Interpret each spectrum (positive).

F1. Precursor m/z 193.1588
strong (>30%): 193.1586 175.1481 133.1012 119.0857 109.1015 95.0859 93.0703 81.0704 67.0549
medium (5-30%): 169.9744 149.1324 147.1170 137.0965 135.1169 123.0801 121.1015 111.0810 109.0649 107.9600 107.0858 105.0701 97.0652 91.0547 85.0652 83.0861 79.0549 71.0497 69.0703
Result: The ion is C13H21O+. Possibly formed in the source. (p = 1.00). tR 449 s.
Fragment ions: m/z 67.0549 C5H7+; m/z 69.0703 C5H9+; m/z 71.0497 C4H7O+; m/z 79.0549 C6H7+; m/z 81.0704 C6H9+; m/z 83.0861 C6H11+; m/z 85.0652 C5H9O+; m/z 91.0547 C7H7+; m/z 93.0703 C7H9+; m/z 95.0859 C7H11+ (loss of C6H10O); m/z 97.0652 C6H9O+ (loss of C7H12); m/z 105.0701 C8H9+ (loss of C5H12O); m/z 107.0858 C8H11+ (loss of C5H10O); m/z 109.0649 C7H9O+ (loss of C6H12); m/z 109.1015 C8H13+ (loss of C5H8O); m/z 111.0810 C7H11O+ (loss of C6H10); m/z 119.0857 C9H11+ (loss of C4H10O); m/z 121.1015 C9H13+ (loss of C4H8O); m/z 123.0801 C8H11O+ (loss of C5H10); m/z 133.1012 C10H13+ (loss of C3H8O); m/z 135.1169 C10H15+ (loss of C3H6O); m/z 137.0965 C9H13O+ (loss of C4H8); m/z 147.1170 C11H15+ (loss of C2H6O); m/z 149.1324 C11H17+ (loss of C2H4O); m/z 175.1481 C13H19+ (loss of H2O); m/z 193.1586 C13H21O+ (precursor)

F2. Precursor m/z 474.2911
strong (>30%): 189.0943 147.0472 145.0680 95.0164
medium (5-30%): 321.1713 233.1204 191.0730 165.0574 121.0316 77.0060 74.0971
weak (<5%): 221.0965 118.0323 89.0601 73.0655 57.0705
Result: No confident match or formula. tR 448 s.

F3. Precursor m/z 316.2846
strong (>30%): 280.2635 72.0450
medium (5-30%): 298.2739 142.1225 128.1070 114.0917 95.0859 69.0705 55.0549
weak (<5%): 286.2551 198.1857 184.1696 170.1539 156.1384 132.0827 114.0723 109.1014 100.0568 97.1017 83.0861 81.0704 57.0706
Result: The ion is C18H38NO3+. (p = 0.99). tR 446 s.
Fragment ions: m/z 55.0549 C4H7+; m/z 69.0705 C5H9+; m/z 72.0450 C3H6NO+; m/z 81.0704 C6H9+; m/z 83.0861 C6H11+; m/z 95.0859 C7H11+; m/z 109.1014 C8H13+; m/z 114.0917 C6H12NO+; m/z 128.1070 C7H14NO+; m/z 142.1225 C8H16NO+; m/z 156.1384 C9H18NO+; m/z 170.1539 C10H20NO+; m/z 280.2635 C18H34NO+ (loss of 2 H2O)

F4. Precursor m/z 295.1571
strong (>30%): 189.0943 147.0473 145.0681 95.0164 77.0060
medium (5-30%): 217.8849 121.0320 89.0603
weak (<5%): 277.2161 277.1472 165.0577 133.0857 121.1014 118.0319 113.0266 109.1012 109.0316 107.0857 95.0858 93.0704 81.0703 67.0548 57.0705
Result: Unknown. tR 445 s.

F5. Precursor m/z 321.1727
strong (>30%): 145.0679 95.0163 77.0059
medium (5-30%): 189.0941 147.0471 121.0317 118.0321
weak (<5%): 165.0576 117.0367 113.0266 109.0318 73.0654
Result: No annotation. tR 446 s.

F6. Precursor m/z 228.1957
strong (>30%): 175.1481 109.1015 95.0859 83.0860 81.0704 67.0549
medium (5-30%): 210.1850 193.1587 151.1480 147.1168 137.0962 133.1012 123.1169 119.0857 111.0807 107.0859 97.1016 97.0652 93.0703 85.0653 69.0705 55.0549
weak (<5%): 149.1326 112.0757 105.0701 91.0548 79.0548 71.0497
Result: The ion is C13H26NO2+. Class: Fatty Acyls. (p = 1.00). tR 447 s.
Fragment ions: m/z 55.0549 C4H7+; m/z 67.0549 C5H7+; m/z 69.0705 C5H9+; m/z 71.0497 C4H7O+; m/z 79.0548 C6H7+; m/z 81.0704 C6H9+; m/z 83.0860 C6H11+; m/z 85.0653 C5H9O+; m/z 91.0548 C7H7+; m/z 93.0703 C7H9+; m/z 95.0859 C7H11+; m/z 97.0652 C6H9O+; m/z 97.1016 C7H13+; m/z 105.0701 C8H9+; m/z 107.0859 C8H11+; m/z 109.1015 C8H13+; m/z 111.0807 C7H11O+; m/z 112.0757 C6H10NO+; m/z 119.0857 C9H11+; m/z 123.1169 C9H15+; m/z 133.1012 C10H13+ (loss of C3H13NO2); m/z 147.1168 C11H15+ (loss of C2H11NO2); m/z 149.1326 C11H17+ (loss of C2H9NO2); m/z 151.1480 C11H19+ (loss of C2H7NO2); m/z 175.1481 C13H19+ (loss of 2 H2O + NH3); m/z 193.1587 C13H21O+ (loss of H2O + NH3); m/z 210.1850 C13H24NO+ (loss of H2O)

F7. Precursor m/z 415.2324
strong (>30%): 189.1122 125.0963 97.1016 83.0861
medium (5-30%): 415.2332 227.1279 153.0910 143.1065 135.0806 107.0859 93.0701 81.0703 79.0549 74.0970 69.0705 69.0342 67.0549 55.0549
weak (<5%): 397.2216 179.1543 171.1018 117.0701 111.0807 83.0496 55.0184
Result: The ion is C21H35O8+. (p = 0.94). tR 448 s.
Fragment ions: m/z 55.0549 C4H7+; m/z 67.0549 C5H7+; m/z 69.0342 C4H5O+; m/z 69.0705 C5H9+; m/z 79.0549 C6H7+; m/z 81.0703 C6H9+; m/z 83.0861 C6H11+; m/z 93.0701 C7H9+; m/z 97.1016 C7H13+; m/z 107.0859 C8H11+; m/z 125.0963 C8H13O+; m/z 135.0806 C9H11O+; m/z 143.1065 C8H15O2+; m/z 153.0910 C9H13O2+; m/z 171.1018 C9H15O3+; m/z 189.1122 C9H17O4+; m/z 227.1279 C12H19O4+; m/z 415.2332 C21H35O8+ (precursor)

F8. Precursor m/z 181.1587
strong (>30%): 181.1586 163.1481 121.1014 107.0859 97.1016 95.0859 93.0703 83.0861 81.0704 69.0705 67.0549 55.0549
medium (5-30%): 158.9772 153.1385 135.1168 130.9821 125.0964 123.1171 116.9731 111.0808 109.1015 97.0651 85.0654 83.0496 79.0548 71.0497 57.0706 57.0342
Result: The ion is C12H21O+. (p = 1.00). tR 449 s.
Fragment ions: m/z 55.0549 C4H7+; m/z 57.0342 C3H5O+; m/z 57.0706 C4H9+; m/z 67.0549 C5H7+; m/z 69.0705 C5H9+; m/z 71.0497 C4H7O+; m/z 79.0548 C6H7+; m/z 81.0704 C6H9+; m/z 83.0496 C5H7O+ (loss of C7H14); m/z 83.0861 C6H11+ (loss of C6H10O); m/z 85.0654 C5H9O+ (loss of C7H12); m/z 93.0703 C7H9+ (loss of C5H12O); m/z 95.0859 C7H11+ (loss of C5H10O); m/z 97.0651 C6H9O+ (loss of C6H12); m/z 97.1016 C7H13+ (loss of C5H8O); m/z 107.0859 C8H11+ (loss of C4H10O); m/z 109.1015 C8H13+ (loss of C4H8O); m/z 111.0808 C7H11O+ (loss of C5H10); m/z 121.1014 C9H13+ (loss of C3H8O); m/z 123.1171 C9H15+ (loss of C3H6O); m/z 125.0964 C8H13O+ (loss of C4H8); m/z 135.1168 C10H15+ (loss of C2H6O); m/z 163.1481 C12H19+ (loss of H2O); m/z 181.1586 C12H21O+ (precursor)

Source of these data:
Mass spectrometer: Q Exactive HF
Study design: Exo-metabolomics of culture supernatant from iron oxidizing bacteria, compared with medium blanks. Supernatants were solid phase extracted and analysed by untargeted LC-MS/MS.
Preparation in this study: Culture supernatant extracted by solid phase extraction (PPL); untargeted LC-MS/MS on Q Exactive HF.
Extract: solid phase extraction (PPL)
Run type: medium control
Data set: Iron Oxidizing Bacteria Exo-Metabolomics
